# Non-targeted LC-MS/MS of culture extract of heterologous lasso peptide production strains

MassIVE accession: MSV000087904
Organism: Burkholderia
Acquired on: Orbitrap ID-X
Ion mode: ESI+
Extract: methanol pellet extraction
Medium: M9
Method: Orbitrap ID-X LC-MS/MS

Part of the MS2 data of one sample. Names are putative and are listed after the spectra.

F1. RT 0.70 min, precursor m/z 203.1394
70.065;29 [C4H8N+ (C5H11NO3 lost)]
72.081;100 [C4H10N+ (C5H9NO3 lost)]
84.081;9 [C5H10N+ (C4H9NO3 lost)]
96.081;3
112.099;3
113.107;8 [C6H13N2+ (C3H6O3 lost)]
126.091;9 [C7H12NO+ (C2H7NO2 lost)]
168.102;12 [C9H14NO2+ (H2O + NH3 lost)]
186.113;7 [C9H16NO3+ (NH3 lost)]
F2. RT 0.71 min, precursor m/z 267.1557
68.049;6 [C4H6N+ (C6H17NO6 lost)]
70.065;54 [C4H8N+ (C6H15NO6 lost)]
81.033;4
84.081;6 [C5H10N+ (C5H13NO6 lost)]
86.060;4
88.039;3
88.076;100 [C4H10NO+ (C6H13NO5 lost)]
100.076;11 [C5H10NO+ (C5H13NO5 lost)]
110.071;4
112.076;5 [C6H10NO+ (C4H13NO5 lost)]
129.102;3
130.086;3
163.018;4
176.092;4 [C7H14NO4+ (C3H9NO2 lost)]
214.108;10 [C10H16NO4+ (2 H2O + NH3 lost)]
231.134;5 [C10H19N2O4+ (2 H2O lost)]
232.119;7 [C10H18NO5+ (H2O + NH3 lost)]
267.156;3 [C10H23N2O6+ (precursor)]
F3. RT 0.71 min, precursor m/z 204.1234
61.028;4
70.065;16 [C4H8N+ (C5H10O4 lost)]
72.081;100 [C4H10N+ (C5H8O4 lost)]
73.028;7 [C3H5O2+ (C6H13NO2 lost)]
73.084;5
84.081;75 [C5H10N+ (C4H8O4 lost)]
112.076;3
113.083;2
114.091;21 [C6H12NO+ (C3H6O3 lost)]
126.091;10 [C7H12NO+ (C2H6O3 lost)]
144.102;27 [C7H14NO2+ (C2H4O2 lost)]
168.102;6 [C9H14NO2+ (2 H2O lost)]
186.113;30 [C9H16NO3+ (H2O lost)]
204.123;9 [C9H18NO4+ (precursor)]
F4. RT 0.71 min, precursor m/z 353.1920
70.065;6 [C4H8N+]
72.081;54 [C4H10N+]
84.081;17 [C5H10N+]
114.091;6 [C6H12NO+]
126.091;3
144.102;22 [C7H14NO2+]
150.092;4 [C9H12NO+]
168.102;21 [C9H14NO2+ (C5H15NO6 lost)]
186.113;100 [C9H16NO3+ (C5H13NO5 lost)]
202.108;8 [C9H16NO4+ (C5H13NO4 lost)]
204.123;65 [C9H18NO4+ (C5H11NO4 lost)]
221.150;2
246.098;3
317.172;4
353.193;5 [C14H29N2O8+ (precursor)]
F5. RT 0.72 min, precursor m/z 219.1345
58.065;5 [C3H8N+ (C6H11NO4 lost)]
68.049;12 [C4H6N+ (C5H13NO4 lost)]
70.065;100 [C4H8N+ (C5H11NO4 lost)]
72.081;48 [C4H10N+ (C5H9NO4 lost)]
81.033;9 [C5H5O+ (C4H14N2O3 lost)]
82.065;7 [C5H8N+ (C4H11NO4 lost)]
84.081;13 [C5H10N+ (C4H9NO4 lost)]
84.960;19
85.084;8
86.060;8 [C4H8NO+ (C5H11NO3 lost)]
88.076;96 [C4H10NO+ (C5H9NO3 lost)]
100.076;12 [C5H10NO+ (C4H9NO3 lost)]
112.076;19 [C6H10NO+ (C3H9NO3 lost)]
116.107;6 [C6H14NO+ (C3H5NO3 lost)]
146.081;8 [C6H12NO3+ (C3H7NO lost)]
166.087;10 [C9H12NO2+ (2 H2O + NH3 lost)]
184.097;16 [C9H14NO3+ (H2O + NH3 lost)]
202.108;8 [C9H16NO4+ (NH3 lost)]

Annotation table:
F1 (203.1394): Composition C9H19N2O3+; not identified further. Estimated probability 0.98.
F2 (267.1557): C10H23N2O6+; most likely C10H22N2O6 as [M+H]+. No structure assigned. Class: Organooxygen compounds. Estimated probability 0.99.
F3 (204.1234): Composition C9H18NO4+; not identified further. Estimated probability 1.00.
F4 (353.1920): Composition C14H29N2O8+; not identified further.
F5 (219.1345): Composition C9H19N2O4+; not identified further.
